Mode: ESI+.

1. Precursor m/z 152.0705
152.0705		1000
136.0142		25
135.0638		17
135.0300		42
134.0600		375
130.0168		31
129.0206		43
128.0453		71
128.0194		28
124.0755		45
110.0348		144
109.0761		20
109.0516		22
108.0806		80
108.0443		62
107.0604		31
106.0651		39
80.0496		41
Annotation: Composition C8H10NO2+; not identified further. Observed at 17 s.
Ranked candidates for C8H11NO3 [M+H-H2O]+: pyridoxine, Cc1ncc(CO)c(CO)c1O, p=0.30; other, p=0.70
Assigned peaks: 152.0705: C8H10NO2+ precursor; 134.0600: C8H8NO+ (loss of H2O); 124.0755: C7H10NO+ (loss of CO); 108.0806: C7H10N+ (loss of CO2); 108.0443: C6H6NO+ (loss of C2H4O); 106.0651: C7H8N+ (loss of CH2O2); 80.0496: C5H6N+ (loss of C3H4O2)

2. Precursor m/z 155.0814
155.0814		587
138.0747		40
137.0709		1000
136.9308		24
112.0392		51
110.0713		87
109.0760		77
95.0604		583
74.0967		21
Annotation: Likely formula C7H10N2O2 ([M+H]+, ion C7H11N2O2+). Observed at 18 s.
Ranked candidates for C7H10N2O2 [M+H]+: 3-(1-methylimidazol-4-yl)propanoic acid, Cn1cnc(CCC(=O)O)c1, p=0.10; other, p=0.90
Assigned peaks: 155.0814: C7H11N2O2+ precursor; 137.0709: C7H9N2O+ (loss of H2O); 112.0392: C5H6NO2+ (loss of C2H5N); 109.0760: C6H9N2+ (loss of CH2O2); 95.0604: C5H7N2+ (loss of C2H4O2)

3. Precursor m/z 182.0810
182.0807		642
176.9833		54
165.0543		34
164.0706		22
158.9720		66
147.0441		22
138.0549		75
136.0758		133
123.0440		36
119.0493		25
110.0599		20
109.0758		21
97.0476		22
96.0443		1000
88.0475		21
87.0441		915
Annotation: Composition C9H12NO3+; not identified further. Observed at 18 s.
Ranked candidates for C9H11NO3 [M+H]+: 4-(4-oxo-1-pyridinyl)butanoic acid, O=C(O)CCCn1ccc(=O)cc1, p=0.06; 4-(2-oxo-1-pyridinyl)butanoic acid, O=C(O)CCCn1ccccc1=O, p=0.04; O=C([O-])CCC[n+]1cccc(O)c1 (in silico), p=0.04; other, p=0.86
Assigned peaks: 182.0807: C9H12NO3+ precursor; 138.0549: C7H8NO2+ (loss of C2H4O); 136.0758: C8H10NO+ (loss of CH2O2); 96.0443: C5H6NO+ (loss of C4H6O2); 87.0441: C4H7O2+ (loss of C5H5NO)

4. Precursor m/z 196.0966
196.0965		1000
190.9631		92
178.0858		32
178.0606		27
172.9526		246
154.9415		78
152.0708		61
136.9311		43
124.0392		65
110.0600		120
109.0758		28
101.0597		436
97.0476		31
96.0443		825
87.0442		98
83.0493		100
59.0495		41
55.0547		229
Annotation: Composition C10H14NO3+; not identified further. Observed at 19 s.
Assigned peaks: 196.0965: C10H14NO3+ precursor; 152.0708: C8H10NO2+ (loss of C2H4O); 124.0392: C6H6NO2+ (loss of C4H8O); 110.0600: C6H8NO+ (loss of C4H6O2); 101.0597: C5H9O2+ (loss of C5H5NO); 96.0443: C5H6NO+ (loss of C5H8O2); 87.0442: C4H7O2+ (loss of C6H7NO); 83.0493: C5H7O+ (loss of C5H7NO2); 59.0495: C3H7O+ (loss of C7H7NO2); 55.0547: C4H7+ (loss of C6H7NO3)

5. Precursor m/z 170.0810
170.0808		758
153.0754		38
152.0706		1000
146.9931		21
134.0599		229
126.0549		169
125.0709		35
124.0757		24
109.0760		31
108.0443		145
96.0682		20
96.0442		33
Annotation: Composition C8H12NO3+; not identified further. Likely class: Pyridines and derivatives. Observed at 19 s.
Assigned peaks: 170.0808: C8H12NO3+ precursor; 152.0706: C8H10NO2+ (loss of H2O); 134.0599: C8H8NO+ (loss of 2 H2O); 126.0549: C6H8NO2+ (loss of C2H4O); 108.0443: C6H6NO+ (loss of C2H6O2)

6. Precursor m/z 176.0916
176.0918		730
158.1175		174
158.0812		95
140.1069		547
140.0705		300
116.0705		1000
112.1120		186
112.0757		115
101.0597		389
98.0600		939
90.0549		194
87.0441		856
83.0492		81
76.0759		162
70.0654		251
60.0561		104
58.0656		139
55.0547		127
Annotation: Likely formula C7H13NO4 ([M+H]+, ion C7H14NO4+). Likely class: Carboxylic acids and derivatives. Observed at 19 s.
Ranked candidates for C7H13NO4 [M+H]+: Spermidic acid, O=C(O)CCCNCCC(=O)O, p=0.21; CC(CC(=O)O)NC(C)C(=O)O, p=0.04; other, p=0.75
Assigned peaks: 176.0918: C7H14NO4+ precursor; 158.0812: C7H12NO3+ (loss of H2O); 140.0705: C7H10NO2+ (loss of 2 H2O); 116.0705: C5H10NO2+ (loss of C2H4O2); 112.0757: C6H10NO+ (loss of CH2O2 + H2O); 101.0597: C5H9O2+ (loss of C2H5NO2); 98.0600: C5H8NO+ (loss of C2H6O3); 90.0549: C3H8NO2+ (loss of C4H6O2); 87.0441: C4H7O2+ (loss of C3H7NO2); 83.0492: C5H7O+ (loss of C2H7NO3); 76.0759: C3H10NO+ (loss of C4H4O3); 70.0654: C4H8N+ (loss of C3H6O4); 58.0656: C3H8N+ (loss of C4H6O4); 55.0547: C4H7+ (loss of C3H7NO4)

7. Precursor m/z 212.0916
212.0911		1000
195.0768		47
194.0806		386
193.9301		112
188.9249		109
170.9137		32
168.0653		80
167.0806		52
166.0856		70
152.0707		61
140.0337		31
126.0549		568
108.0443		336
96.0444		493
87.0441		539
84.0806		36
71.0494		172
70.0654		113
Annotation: Composition C10H14NO4+; not identified further. Observed at 20 s.
Assigned peaks: 212.0911: C10H14NO4+ precursor; 194.0806: C10H12NO3+ (loss of H2O); 168.0653: C8H10NO3+ (loss of C2H4O); 166.0856: C9H12NO2+ (loss of CH2O2); 152.0707: C8H10NO2+ (loss of C2H4O2); 140.0337: C6H6NO3+ (loss of C4H8O); 126.0549: C6H8NO2+ (loss of C4H6O2); 108.0443: C6H6NO+ (loss of C4H8O3); 96.0444: C5H6NO+ (loss of C5H8O3); 87.0441: C4H7O2+ (loss of C6H7NO2); 84.0806: C5H10N+ (loss of C5H4O4); 71.0494: C4H7O+ (loss of C6H7NO3); 70.0654: C4H8N+ (loss of C6H6O4)

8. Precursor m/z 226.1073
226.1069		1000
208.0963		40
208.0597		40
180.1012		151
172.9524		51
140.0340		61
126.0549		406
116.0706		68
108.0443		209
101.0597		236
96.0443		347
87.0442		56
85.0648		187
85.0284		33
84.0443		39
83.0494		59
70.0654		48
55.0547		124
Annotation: Composition C11H16NO4+; not identified further. Observed at 20 s.
Assigned peaks: 226.1069: C11H16NO4+ precursor; 208.0963: C11H14NO3+ (loss of H2O); 180.1012: C10H14NO2+ (loss of CH2O2); 140.0340: C6H6NO3+ (loss of C5H10O); 126.0549: C6H8NO2+ (loss of C5H8O2); 116.0706: C5H10NO2+ (loss of C6H6O2); 108.0443: C6H6NO+ (loss of C5H10O3); 101.0597: C5H9O2+ (loss of C6H7NO2); 96.0443: C5H6NO+ (loss of C6H10O3); 87.0442: C4H7O2+ (loss of C7H9NO2); 85.0648: C5H9O+ (loss of C6H7NO3); 85.0284: C4H5O2+ (loss of C7H11NO2); 84.0443: C4H6NO+ (loss of C7H10O3); 83.0494: C5H7O+ (loss of C6H9NO3); 70.0654: C4H8N+ (loss of C7H8O4); 55.0547: C4H7+ (loss of C7H9NO4)

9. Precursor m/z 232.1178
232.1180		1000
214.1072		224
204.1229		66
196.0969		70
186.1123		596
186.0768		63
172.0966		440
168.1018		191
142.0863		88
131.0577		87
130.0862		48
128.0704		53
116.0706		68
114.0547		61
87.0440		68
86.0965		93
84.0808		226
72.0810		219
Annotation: Composition C10H18NO5+; not identified further. Likely class: Carboxylic acids and derivatives. Observed at 20 s.
Assigned peaks: 232.1180: C10H18NO5+ precursor; 214.1072: C10H16NO4+ (loss of H2O); 204.1229: C9H18NO4+ (loss of CO); 196.0969: C10H14NO3+ (loss of 2 H2O); 186.1123: C9H16NO3+ (loss of CH2O2); 186.0768: C8H12NO4+ (loss of C2H6O); 172.0966: C8H14NO3+ (loss of C2H4O2); 168.1018: C9H14NO2+ (loss of CH2O2 + H2O); 142.0863: C7H12NO2+ (loss of C3H6O3); 130.0862: C6H12NO2+ (loss of C4H6O3); 128.0704: C6H10NO2+ (loss of C4H8O3); 116.0706: C5H10NO2+ (loss of C5H8O3); 114.0547: C5H8NO2+ (loss of C5H10O3); 87.0440: C4H7O2+ (loss of C6H11NO3); 86.0965: C5H12N+ (loss of C5H6O5); 84.0808: C5H10N+ (loss of C5H8O5); 72.0810: C4H10N+ (loss of C6H8O5)

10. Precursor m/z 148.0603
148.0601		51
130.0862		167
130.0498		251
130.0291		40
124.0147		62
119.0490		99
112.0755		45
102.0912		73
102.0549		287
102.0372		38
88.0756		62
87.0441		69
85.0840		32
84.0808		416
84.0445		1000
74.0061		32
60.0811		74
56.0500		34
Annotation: [M+H]+ of C5H9NO4: glutamic acid, NC(CCC(=O)O)C(=O)O. Likely class: Carboxylic acids and derivatives. Observed at 20 s.
Ranked candidates for C5H9NO4 [M+H]+: glutamic acid, NC(CCC(=O)O)C(=O)O, p=0.96; other, p=0.04
Assigned peaks: 148.0601: C5H10NO4+ precursor; 130.0498: C5H8NO3+ (loss of H2O); 102.0549: C4H8NO2+ (loss of CH2O2); 87.0441: C4H7O2+ (loss of CH3NO2); 84.0445: C4H6NO+ (loss of CH2O2 + H2O); 60.0811: C3H10N+ (loss of C2O4)

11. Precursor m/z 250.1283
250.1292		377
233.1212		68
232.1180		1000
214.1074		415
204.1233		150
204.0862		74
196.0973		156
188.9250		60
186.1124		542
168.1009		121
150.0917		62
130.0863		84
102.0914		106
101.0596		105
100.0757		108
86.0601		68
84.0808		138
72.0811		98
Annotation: Likely formula C10H19NO6 ([M+H]+, ion C10H20NO6+). Observed at 20 s.
Ranked candidates for C10H19NO6 [M+H]+: CC(C)C(NCC1(O)OCC(O)C1O)C(=O)O (in silico), p=0.12; CC(C)C(NCC(=O)C(O)C(O)CO)C(=O)O, p=0.08; other, p=0.80
Assigned peaks: 250.1292: C10H20NO6+ precursor; 232.1180: C10H18NO5+ (loss of H2O); 214.1074: C10H16NO4+ (loss of 2 H2O); 204.1233: C9H18NO4+ (loss of CH2O2); 204.0862: C8H14NO5+ (loss of C2H6O); 196.0973: C10H14NO3+ (loss of 3 H2O); 186.1124: C9H16NO3+ (loss of CH2O2 + H2O); 168.1009: C9H14NO2+ (loss of CH6O4); 150.0917: C9H12NO+ (loss of CH8O5); 130.0863: C6H12NO2+ (loss of C4H8O4); 102.0914: C5H12NO+ (loss of C5H8O5); 101.0596: C5H9O2+ (loss of C5H11NO4); 100.0757: C5H10NO+ (loss of C5H10O5); 86.0601: C4H8NO+ (loss of C6H12O5); 84.0808: C5H10N+ (loss of C5H10O6); 72.0811: C4H10N+ (loss of C6H10O6)

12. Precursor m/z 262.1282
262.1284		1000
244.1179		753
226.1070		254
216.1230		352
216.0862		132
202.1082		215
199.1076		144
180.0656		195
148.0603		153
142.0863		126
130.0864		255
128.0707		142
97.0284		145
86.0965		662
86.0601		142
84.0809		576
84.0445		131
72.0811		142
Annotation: Likely formula C11H19NO6 ([M+H]+, ion C11H20NO6+). Observed at 21 s.
Assigned peaks: 262.1284: C11H20NO6+ precursor; 244.1179: C11H18NO5+ (loss of H2O); 226.1070: C11H16NO4+ (loss of 2 H2O); 216.1230: C10H18NO4+ (loss of CH2O2); 216.0862: C9H14NO5+ (loss of C2H6O); 202.1082: C9H16NO4+ (loss of C2H4O2); 180.0656: C9H10NO3+ (loss of C2H10O3); 148.0603: C5H10NO4+ (loss of C6H10O2); 142.0863: C7H12NO2+ (loss of C4H8O4); 130.0864: C6H12NO2+ (loss of C5H8O4); 128.0707: C6H10NO2+ (loss of C5H10O4); 97.0284: C5H5O2+ (loss of C6H15NO4); 86.0965: C5H12N+ (loss of C6H8O6); 86.0601: C4H8NO+ (loss of C7H12O5); 84.0809: C5H10N+ (loss of C6H10O6); 84.0445: C4H6NO+ (loss of C7H14O5); 72.0811: C4H10N+ (loss of C7H10O6)

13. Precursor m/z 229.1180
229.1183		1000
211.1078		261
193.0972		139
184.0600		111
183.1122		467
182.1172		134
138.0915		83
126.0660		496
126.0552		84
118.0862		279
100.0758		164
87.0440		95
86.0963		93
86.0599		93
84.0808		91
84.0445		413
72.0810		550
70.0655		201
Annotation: Composition C10H17N2O4+; not identified further. Likely class: Carboxylic acids and derivatives. Observed at 23 s.
Assigned peaks: 229.1183: C10H17N2O4+ precursor; 211.1078: C10H15N2O3+ (loss of H2O); 193.0972: C10H13N2O2+ (loss of 2 H2O); 184.0600: C8H10NO4+ (loss of C2H7N); 183.1122: C9H15N2O2+ (loss of CH2O2); 138.0915: C8H12NO+ (loss of C2H5NO3); 126.0552: C6H8NO2+ (loss of C4H9NO2); 118.0862: C5H12NO2+ (loss of C5H5NO2); 100.0758: C5H10NO+ (loss of C5H7NO3); 87.0440: C4H7O2+ (loss of C6H10N2O2); 86.0963: C5H12N+ (loss of C5H5NO4); 86.0599: C4H8NO+ (loss of C6H9NO3); 84.0808: C5H10N+ (loss of C5H7NO4); 84.0445: C4H6NO+ (loss of C6H11NO3); 72.0810: C4H10N+ (loss of C6H7NO4); 70.0655: C4H8N+ (loss of C6H9NO4)

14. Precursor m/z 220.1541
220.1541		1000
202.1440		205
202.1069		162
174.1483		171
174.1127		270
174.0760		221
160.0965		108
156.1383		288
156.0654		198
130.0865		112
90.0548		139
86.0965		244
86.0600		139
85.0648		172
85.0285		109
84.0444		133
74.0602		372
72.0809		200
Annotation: Likely formula C10H21NO4 ([M+H]+, ion C10H22NO4+). Observed at 23 s.
Ranked candidates for C10H21NO4 [M+H]+: CCC(CO)(CO)NC(C(=O)O)C(C)C, p=0.22; CC(O)C(NCCCCCCO)C(=O)O (in silico), p=0.07; CCCC(NC(CC)(CO)CO)C(=O)O, p=0.05; other, p=0.66
Assigned peaks: 220.1541: C10H22NO4+ precursor; 202.1440: C10H20NO3+ (loss of H2O); 174.1483: C9H20NO2+ (loss of CH2O2); 174.1127: C8H16NO3+ (loss of C2H6O); 160.0965: C7H14NO3+ (loss of C3H8O); 156.1383: C9H18NO+ (loss of CH2O2 + H2O); 130.0865: C6H12NO2+ (loss of C4H10O2); 90.0548: C3H8NO2+ (loss of C7H14O2); 86.0965: C5H12N+ (loss of C5H10O4); 86.0600: C4H8NO+ (loss of C6H14O3); 85.0648: C5H9O+ (loss of C5H13NO3); 85.0285: C4H5O2+ (loss of C6H17NO2); 84.0444: C4H6NO+ (loss of C6H16O3); 74.0602: C3H8NO+ (loss of C7H14O3); 72.0809: C4H10N+ (loss of C6H12O4)

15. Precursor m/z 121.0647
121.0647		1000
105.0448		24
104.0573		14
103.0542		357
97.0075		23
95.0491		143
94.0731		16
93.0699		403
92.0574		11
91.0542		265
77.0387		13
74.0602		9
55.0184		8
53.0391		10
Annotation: Composition C8H9O+; not identified further. Observed at 23 s.
Assigned peaks: 121.0647: C8H9O+ precursor; 103.0542: C8H7+ (loss of H2O); 95.0491: C6H7O+ (loss of C2H2); 93.0699: C7H9+ (loss of CO); 91.0542: C7H7+ (loss of CH2O)

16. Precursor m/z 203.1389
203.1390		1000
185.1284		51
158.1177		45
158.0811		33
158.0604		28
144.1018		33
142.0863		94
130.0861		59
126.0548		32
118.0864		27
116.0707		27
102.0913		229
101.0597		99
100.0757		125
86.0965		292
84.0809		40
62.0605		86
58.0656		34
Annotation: Composition C9H19N2O3+; not identified further. Observed at 23 s.
Assigned peaks: 203.1390: C9H19N2O3+ precursor; 185.1284: C9H17N2O2+ (loss of H2O); 158.1177: C8H16NO2+ (loss of CH3NO); 158.0811: C7H12NO3+ (loss of C2H7N); 144.1018: C7H14NO2+ (loss of C2H5NO); 142.0863: C7H12NO2+ (loss of C2H7NO); 130.0861: C6H12NO2+ (loss of C3H7NO); 126.0548: C6H8NO2+ (loss of C3H11NO); 118.0864: C5H12NO2+ (loss of C4H7NO); 116.0707: C5H10NO2+ (loss of C4H9NO); 102.0913: C5H12NO+ (loss of C4H7NO2); 101.0597: C5H9O2+ (loss of C4H10N2O); 100.0757: C5H10NO+ (loss of C4H9NO2); 86.0965: C5H12N+ (loss of C4H7NO3); 84.0809: C5H10N+ (loss of C4H9NO3); 62.0605: C2H8NO+ (loss of C7H11NO2); 58.0656: C3H8N+ (loss of C6H11NO3)

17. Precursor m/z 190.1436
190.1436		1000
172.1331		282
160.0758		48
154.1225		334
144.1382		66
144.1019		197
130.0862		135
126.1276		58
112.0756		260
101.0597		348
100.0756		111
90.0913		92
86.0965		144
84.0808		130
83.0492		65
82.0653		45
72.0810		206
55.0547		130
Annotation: Likely formula C9H19NO3 ([M+H]+, ion C9H20NO3+). Observed at 24 s.
Ranked candidates for C9H19NO3 [M+H]+: CC(O)C(C)NCCCCC(=O)O (in silico), p=0.08; 5-(4-hydroxybutylamino)pentanoic acid, O=C(O)CCCCNCCCCO, p=0.07; other, p=0.85
Assigned peaks: 190.1436: C9H20NO3+ precursor; 172.1331: C9H18NO2+ (loss of H2O); 154.1225: C9H16NO+ (loss of 2 H2O); 144.1382: C8H18NO+ (loss of CH2O2); 144.1019: C7H14NO2+ (loss of C2H6O); 130.0862: C6H12NO2+ (loss of C3H8O); 126.1276: C8H16N+ (loss of CH2O2 + H2O); 112.0756: C6H10NO+ (loss of C3H10O2); 101.0597: C5H9O2+ (loss of C4H11NO); 100.0756: C5H10NO+ (loss of C4H10O2); 90.0913: C4H12NO+ (loss of C5H8O2); 86.0965: C5H12N+ (loss of C4H8O3); 84.0808: C5H10N+ (loss of C4H10O3); 83.0492: C5H7O+ (loss of C4H13NO2); 82.0653: C5H8N+ (loss of C4H12O3); 72.0810: C4H10N+ (loss of C5H10O3); 55.0547: C4H7+ (loss of C5H13NO3)

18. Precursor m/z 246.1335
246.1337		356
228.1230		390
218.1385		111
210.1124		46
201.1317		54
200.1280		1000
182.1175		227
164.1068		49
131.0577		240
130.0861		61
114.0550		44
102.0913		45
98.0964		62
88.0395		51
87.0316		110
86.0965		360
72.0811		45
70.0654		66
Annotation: Composition C11H20NO5+; not identified further. Likely class: Carboxylic acids and derivatives. Observed at 24 s.
Assigned peaks: 246.1337: C11H20NO5+ precursor; 228.1230: C11H18NO4+ (loss of H2O); 218.1385: C10H20NO4+ (loss of CO); 210.1124: C11H16NO3+ (loss of 2 H2O); 200.1280: C10H18NO3+ (loss of CH2O2); 182.1175: C10H16NO2+ (loss of CH2O2 + H2O); 164.1068: C10H14NO+ (loss of CH6O4); 130.0861: C6H12NO2+ (loss of C5H8O3); 114.0550: C5H8NO2+ (loss of C6H12O3); 102.0913: C5H12NO+ (loss of C6H8O4); 98.0964: C6H12N+ (loss of C5H8O5); 88.0395: C3H6NO2+ (loss of C8H14O3); 86.0965: C5H12N+ (loss of C6H8O5); 72.0811: C4H10N+ (loss of C7H10O5); 70.0654: C4H8N+ (loss of C7H12O5)

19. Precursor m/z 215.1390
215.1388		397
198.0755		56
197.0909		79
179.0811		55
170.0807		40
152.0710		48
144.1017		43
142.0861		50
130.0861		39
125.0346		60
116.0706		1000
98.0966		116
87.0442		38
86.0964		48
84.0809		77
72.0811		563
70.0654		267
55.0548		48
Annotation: [M+H]+ of C10H18N2O3. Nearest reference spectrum Valylproline, CC(C)C(N)C(=O)N1CCCC1C(=O)O; the fit is partial, so an isomer is as likely. Class: Organic acids and derivatives > Carboxylic acids and derivatives. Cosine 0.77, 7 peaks. Observed at 24 s.
Assigned peaks: 215.1388: C10H19N2O3+ precursor; 170.0807: C8H12NO3+ (loss of C2H7N); 116.0706: C5H10NO2+ (loss of C5H9NO); 86.0964: C5H12N+ (loss of C5H7NO3); 84.0809: C5H10N+ (loss of C5H9NO3); 72.0811: C4H10N+ (loss of C6H9NO3); 70.0654: C4H8N+ (loss of C6H11NO3); 55.0548: C4H7+ (loss of C6H12N2O3)

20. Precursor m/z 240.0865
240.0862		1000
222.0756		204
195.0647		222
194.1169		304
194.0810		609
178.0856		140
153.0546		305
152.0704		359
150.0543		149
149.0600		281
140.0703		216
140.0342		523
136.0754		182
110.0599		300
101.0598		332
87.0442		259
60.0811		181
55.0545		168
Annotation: Likely formula C11H13NO5 ([M+H]+, ion C11H14NO5+). Observed at 24 s.
Assigned peaks: 240.0862: C11H14NO5+ precursor; 222.0756: C11H12NO4+ (loss of H2O); 195.0647: C10H11O4+ (loss of CH3NO); 194.0810: C10H12NO3+ (loss of CH2O2); 178.0856: C10H12NO2+ (loss of CH2O3); 153.0546: C8H9O3+ (loss of C3H5NO2); 152.0704: C8H10NO2+ (loss of C3H4O3); 150.0543: C8H8NO2+ (loss of C3H6O3); 149.0600: C9H9O2+ (loss of C2H5NO3); 140.0703: C7H10NO2+ (loss of C4H4O3); 140.0342: C6H6NO3+ (loss of C5H8O2); 136.0754: C8H10NO+ (loss of C3H4O4); 110.0599: C6H8NO+ (loss of C5H6O4); 101.0598: C5H9O2+ (loss of C6H5NO3); 87.0442: C4H7O2+ (loss of C7H7NO3); 60.0811: C3H10N+ (loss of C8H4O5); 55.0545: C4H7+ (loss of C7H7NO5)

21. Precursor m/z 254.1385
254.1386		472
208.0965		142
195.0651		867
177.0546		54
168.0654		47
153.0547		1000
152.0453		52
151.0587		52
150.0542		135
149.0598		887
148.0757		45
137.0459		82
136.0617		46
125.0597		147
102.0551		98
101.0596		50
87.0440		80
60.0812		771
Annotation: Composition C13H20NO4+; not identified further. Likely class: Carboxylic acids and derivatives. Observed at 25 s.
Assigned peaks: 254.1386: C13H20NO4+ precursor; 208.0965: C11H14NO3+ (loss of C2H6O); 195.0651: C10H11O4+ (loss of C3H9N); 177.0546: C10H9O3+ (loss of C3H11NO); 168.0654: C8H10NO3+ (loss of C5H10O); 153.0547: C8H9O3+ (loss of C5H11NO); 150.0542: C8H8NO2+ (loss of C5H12O2); 149.0598: C9H9O2+ (loss of C4H11NO2); 148.0757: C9H10NO+ (loss of C4H10O3); 125.0597: C7H9O2+ (loss of C6H11NO2); 102.0551: C4H8NO2+ (loss of C9H12O2); 101.0596: C5H9O2+ (loss of C8H11NO2); 87.0440: C4H7O2+ (loss of C9H13NO2); 60.0812: C3H10N+ (loss of C10H10O4)

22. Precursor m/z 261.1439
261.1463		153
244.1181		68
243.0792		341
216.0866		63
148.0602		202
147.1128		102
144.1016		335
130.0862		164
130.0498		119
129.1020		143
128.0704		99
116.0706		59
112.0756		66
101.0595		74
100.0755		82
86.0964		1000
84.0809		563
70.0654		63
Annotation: Likely formula C11H20N2O5 ([M+H]+, ion C11H21N2O5+). Likely class: Carboxylic acids and derivatives. Observed at 25 s.
Ranked candidates for C11H20N2O5 [M+H]+: Leu-Glu, CC(C)CC(N)C(=O)NC(CCC(=O)O)C(=O)O, p=0.11; Isoleucylglutamate, CCC(C)C(N)C(=O)NC(CCC(=O)O)C(=O)O, p=0.05; other, p=0.84
Assigned peaks: 261.1463: C11H21N2O5+ precursor; 244.1181: C11H18NO5+ (loss of NH3); 216.0866: C9H14NO5+ (loss of C2H7N); 148.0602: C5H10NO4+ (loss of C6H11NO); 147.1128: C6H15N2O2+ (loss of C5H6O3); 144.1016: C7H14NO2+ (loss of C4H7NO3); 130.0862: C6H12NO2+ (loss of C5H9NO3); 130.0498: C5H8NO3+ (loss of C6H13NO2); 129.1020: C6H13N2O+ (loss of C5H8O4); 128.0704: C6H10NO2+ (loss of C5H11NO3); 116.0706: C5H10NO2+ (loss of C6H11NO3); 112.0756: C6H10NO+ (loss of C5H11NO4); 101.0595: C5H9O2+ (loss of C6H12N2O3); 100.0755: C5H10NO+ (loss of C6H11NO4); 86.0964: C5H12N+ (loss of C6H9NO5); 84.0809: C5H10N+ (loss of C6H11NO5); 70.0654: C4H8N+ (loss of C7H13NO5)

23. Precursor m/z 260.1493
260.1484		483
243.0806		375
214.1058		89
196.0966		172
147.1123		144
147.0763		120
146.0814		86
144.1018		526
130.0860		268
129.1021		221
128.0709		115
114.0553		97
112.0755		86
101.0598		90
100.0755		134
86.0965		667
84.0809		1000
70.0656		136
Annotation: Likely formula C12H21NO5 ([M+H]+, ion C12H22NO5+). Likely class: Carboxylic acids and derivatives. Observed at 27 s.
Assigned peaks: 260.1484: C12H22NO5+ precursor; 196.0966: C10H14NO3+ (loss of C2H8O2); 146.0814: C6H12NO3+ (loss of C6H10O2); 144.1018: C7H14NO2+ (loss of C5H8O3); 130.0860: C6H12NO2+ (loss of C6H10O3); 128.0709: C6H10NO2+ (loss of C6H12O3); 114.0553: C5H8NO2+ (loss of C7H14O3); 112.0755: C6H10NO+ (loss of C6H12O4); 101.0598: C5H9O2+ (loss of C7H13NO3); 100.0755: C5H10NO+ (loss of C7H12O4); 86.0965: C5H12N+ (loss of C7H10O5); 84.0809: C5H10N+ (loss of C7H12O5); 70.0656: C4H8N+ (loss of C8H14O5)

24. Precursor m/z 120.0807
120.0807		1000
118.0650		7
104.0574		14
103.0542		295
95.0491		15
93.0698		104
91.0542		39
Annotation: Composition C8H10N+; not identified further. Observed at 28 s.
Assigned peaks: 120.0807: C8H10N+ precursor; 103.0542: C8H7+ (loss of NH3); 93.0698: C7H9+ (loss of HCN); 91.0542: C7H7+ (loss of CH3N)

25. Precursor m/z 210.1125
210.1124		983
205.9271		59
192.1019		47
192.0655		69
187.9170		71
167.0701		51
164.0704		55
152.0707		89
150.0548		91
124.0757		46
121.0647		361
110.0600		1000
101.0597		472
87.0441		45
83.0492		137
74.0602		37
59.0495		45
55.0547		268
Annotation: Composition C11H16NO3+; not identified further. Observed at 29 s.
Ranked candidates for C11H15NO3 [M+H]+: 5-(4-methyl-2-oxo-1-pyridinyl)pentanoic acid, Cc1ccn(CCCCC(=O)O)c(=O)c1, p=0.06; 5-(3-methyl-2-oxo-1-pyridinyl)pentanoic acid, Cc1cccn(CCCCC(=O)O)c1=O, p=0.04; other, p=0.90
Assigned peaks: 210.1124: C11H16NO3+ precursor; 192.1019: C11H14NO2+ (loss of H2O); 167.0701: C9H11O3+ (loss of C2H5N); 164.0704: C9H10NO2+ (loss of C2H6O); 152.0707: C8H10NO2+ (loss of C3H6O); 150.0548: C8H8NO2+ (loss of C3H8O); 124.0757: C7H10NO+ (loss of C4H6O2); 121.0647: C8H9O+ (loss of C3H7NO2); 110.0600: C6H8NO+ (loss of C5H8O2); 101.0597: C5H9O2+ (loss of C6H7NO); 87.0441: C4H7O2+ (loss of C7H9NO); 83.0492: C5H7O+ (loss of C6H9NO2); 59.0495: C3H7O+ (loss of C8H9NO2); 55.0547: C4H7+ (loss of C7H9NO3)

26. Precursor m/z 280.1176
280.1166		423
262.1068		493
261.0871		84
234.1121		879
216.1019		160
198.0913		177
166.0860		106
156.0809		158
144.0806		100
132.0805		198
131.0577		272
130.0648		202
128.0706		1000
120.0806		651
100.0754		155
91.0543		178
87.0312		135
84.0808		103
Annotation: Composition C14H18NO5+; not identified further. Observed at 30 s.
Assigned peaks: 280.1166: C14H18NO5+ precursor; 262.1068: C14H16NO4+ (loss of H2O); 234.1121: C13H16NO3+ (loss of CH2O2); 216.1019: C13H14NO2+ (loss of CH2O2 + H2O); 198.0913: C13H12NO+ (loss of CH6O4); 166.0860: C9H12NO2+ (loss of C5H6O3); 156.0809: C11H10N+ (loss of C3H8O5); 144.0806: C10H10N+ (loss of C4H8O5); 132.0805: C9H10N+ (loss of C5H8O5); 130.0648: C9H8N+ (loss of C5H10O5); 128.0706: C6H10NO2+ (loss of C8H8O3); 120.0806: C8H10N+ (loss of C6H8O5); 100.0754: C5H10NO+ (loss of C9H8O4); 91.0543: C7H7+ (loss of C7H11NO5); 84.0808: C5H10N+ (loss of C9H8O5)

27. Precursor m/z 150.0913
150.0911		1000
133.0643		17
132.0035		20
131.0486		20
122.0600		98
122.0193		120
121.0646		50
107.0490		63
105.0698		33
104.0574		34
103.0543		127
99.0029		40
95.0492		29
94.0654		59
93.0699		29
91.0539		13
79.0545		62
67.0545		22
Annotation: Composition C9H12NO+; not identified further. Observed at 30 s.
Assigned peaks: 150.0911: C9H12NO+ precursor; 133.0643: C9H9O+ (loss of NH3); 122.0600: C7H8NO+ (loss of C2H4); 121.0646: C8H9O+ (loss of CH3N); 107.0490: C7H7O+ (loss of C2H5N); 105.0698: C8H9+ (loss of CH3NO); 103.0543: C8H7+ (loss of CH5NO); 95.0492: C6H7O+ (loss of C3H5N); 94.0654: C6H8N+ (loss of C3H4O); 93.0699: C7H9+ (loss of C2H3NO); 91.0539: C7H7+ (loss of C2H5NO); 79.0545: C6H7+ (loss of C3H5NO); 67.0545: C5H7+ (loss of C4H5NO)

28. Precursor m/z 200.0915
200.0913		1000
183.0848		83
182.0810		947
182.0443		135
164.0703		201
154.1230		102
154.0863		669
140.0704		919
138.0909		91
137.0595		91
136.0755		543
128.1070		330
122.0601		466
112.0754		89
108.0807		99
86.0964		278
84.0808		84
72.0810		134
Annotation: Composition C9H14NO4+; not identified further. Observed at 30 s.
Assigned peaks: 200.0913: C9H14NO4+ precursor; 182.0810: C9H12NO3+ (loss of H2O); 164.0703: C9H10NO2+ (loss of 2 H2O); 154.0863: C8H12NO2+ (loss of CH2O2); 140.0704: C7H10NO2+ (loss of C2H4O2); 138.0909: C8H12NO+ (loss of CH2O3); 137.0595: C8H9O2+ (loss of CH5NO2); 136.0755: C8H10NO+ (loss of CH2O2 + H2O); 128.1070: C7H14NO+ (loss of C2O3); 122.0601: C7H8NO+ (loss of C2H6O3); 112.0754: C6H10NO+ (loss of C3H4O3); 108.0807: C7H10N+ (loss of C2H4O4); 86.0964: C5H12N+ (loss of C4H2O4); 84.0808: C5H10N+ (loss of C4H4O4); 72.0810: C4H10N+ (loss of C5H4O4)

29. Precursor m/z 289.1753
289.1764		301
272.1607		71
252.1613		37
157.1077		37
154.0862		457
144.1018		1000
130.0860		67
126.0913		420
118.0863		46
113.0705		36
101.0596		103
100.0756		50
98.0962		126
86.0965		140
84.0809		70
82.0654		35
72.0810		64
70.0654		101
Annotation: Likely formula C13H24N2O5 ([M+H]+, ion C13H25N2O5+). Likely class: Carboxylic acids and derivatives. Observed at 30 s.
Assigned peaks: 289.1764: C13H25N2O5+ precursor; 154.0862: C8H12NO2+ (loss of C5H13NO3); 144.1018: C7H14NO2+ (loss of C6H11NO3); 130.0860: C6H12NO2+ (loss of C7H13NO3); 126.0913: C7H12NO+ (loss of C6H13NO4); 118.0863: C5H12NO2+ (loss of C8H13NO3); 101.0596: C5H9O2+ (loss of C8H16N2O3); 100.0756: C5H10NO+ (loss of C8H15NO4); 98.0962: C6H12N+ (loss of C7H13NO5); 86.0965: C5H12N+; 84.0809: C5H10N+; 72.0810: C4H10N+; 70.0654: C4H8N+

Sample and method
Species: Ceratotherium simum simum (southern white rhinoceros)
Instrument: Q Exactive
Study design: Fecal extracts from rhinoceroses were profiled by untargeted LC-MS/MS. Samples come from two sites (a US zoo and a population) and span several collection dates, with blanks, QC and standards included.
Setting: zoo
Health: healthy
Latitude and longitude as deposited: 32.88 N, 117.23 W
Material: feces
Extract: methanol-water (1:1)
Sex: female
Method: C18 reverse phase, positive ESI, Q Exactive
Project: SD Zoo - Rhino fecal samples 2019
